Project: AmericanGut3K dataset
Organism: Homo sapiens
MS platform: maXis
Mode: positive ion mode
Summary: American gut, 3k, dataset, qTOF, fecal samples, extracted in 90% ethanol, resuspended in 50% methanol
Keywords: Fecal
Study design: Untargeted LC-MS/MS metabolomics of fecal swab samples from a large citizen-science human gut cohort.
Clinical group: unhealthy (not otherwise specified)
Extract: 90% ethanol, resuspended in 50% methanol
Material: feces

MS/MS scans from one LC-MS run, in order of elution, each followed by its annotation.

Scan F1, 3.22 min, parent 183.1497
97.969/14%
113.055/5%
113.962/5%
141.958/10%
149.988/4%
156.138/100% "C9H18NO+ (loss of HCN)"
159.969/26%
161.067/5%
177.977/5%
183.150/49% "C10H19N2O+ precursor"
Annotation: Ion C10H19N2O+, likely [M+H]+ of C10H18N2O; structure open.

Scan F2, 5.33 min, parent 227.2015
83.084/21%
97.064/18% "C6H9O+"
97.100/16% "C7H13+"
115.075/17% "C6H11O2+"
123.116/10% "C9H15+"
125.097/20%
135.117/21%
153.130/22%
191.179/100% "C14H23+ (loss of 2 H2O)"
209.190/15% "C14H25O+ (loss of H2O)"
Annotation: Ion C14H27O2+, likely [M+H]+ of C14H26O2; structure open. Class: Lactones.
Ranked candidates for C14H26O2 [M+H]+: 25% delta-Tetradecalactone, CCCCCCCCCC1CCCC(=O)O1 | 9% gamma-Tetradecalactone, CCCCCCCCCCC1CCC(=O)O1 | 66% something else

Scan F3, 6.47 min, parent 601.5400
89.057/9%
133.086/11%
177.114/8%
199.170/8% "C12H23O2+"
247.243/8%
265.252/36% "C18H33O+"
266.262/14%
283.262/100% "C18H35O2+"
284.267/34%
415.251/9%
Annotation: The ion is C36H73O6+.

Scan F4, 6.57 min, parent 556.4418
85.100/9% "C6H13+"
89.059/33% "C4H9O2+"
133.085/32% "C6H13O3+"
169.197/10%
177.112/18% "C8H17O4+"
371.232/12%
539.414/39% "C28H59O9+ (loss of NH3)"
540.412/9% "C27H58NO9+ (loss of CH4)"
541.419/8%
556.443/100% "C28H62NO9+ precursor"
Annotation: The ion is C28H62NO9+.

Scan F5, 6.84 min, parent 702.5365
85.101/8% "C6H13+"
89.060/16% "C4H9O2+"
117.091/4% "C6H13O2+"
131.073/4%
133.086/14% "C6H13O3+"
134.090/4%
177.113/10% "C8H17O4+"
685.505/11% "C35H73O12+ (loss of NH3)"
686.523/5%
702.539/100% "C35H76NO12+ precursor"
Annotation: The ion is C35H76NO12+. Class: Organooxygen compounds.

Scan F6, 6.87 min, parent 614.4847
89.059/21% "C4H9O2+"
133.085/14% "C6H13O3+"
177.113/8% "C11H15NO+•"
221.140/9% "C13H19NO2+•"
227.237/5% "C15H31O+"
315.292/8% "C22H37N+•"
597.456/34% "C31H65O10+ (loss of NH3)"
598.461/13%
599.462/5%
614.480/100% "C31H68NO10+ precursor"
Annotation: The ion is C31H68NO10+. Class: Organooxygen compounds.

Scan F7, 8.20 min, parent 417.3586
89.062/3%
107.085/4%
151.073/2%
159.081/2%
235.206/3%
299.130/4%
311.294/100% "C20H39O2+"
312.299/13%
313.306/10%
415.268/4%
Annotation: Ion C24H49O5+, likely [M+H]+ of C24H48O5; structure open. Class: Fatty Acyls.
Ranked candidates for C24H48O5 [M+H]+: 48% 2-[2-(2-hydroxyethoxy)ethoxy]ethyl octadecanoate, CCCCCCCCCCCCCCCCCC(=O)OCCOCCOCCO | 6% 2-[2-(2-hydroxyethoxy)ethoxy]ethyl 16-methylheptadecanoate, CC(C)CCCCCCCCCCCCCCC(=O)OCCOCCOCCO | 46% something else

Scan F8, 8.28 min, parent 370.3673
91.056/14%
179.145/8%
194.191/10% "C13H24N+"
251.159/8%
352.356/100% "C23H46NO+ (loss of H2O)"
353.362/17%
354.352/10%
355.075/17%
368.339/9%
368.362/10%
Annotation: The ion is C23H48NO2+.
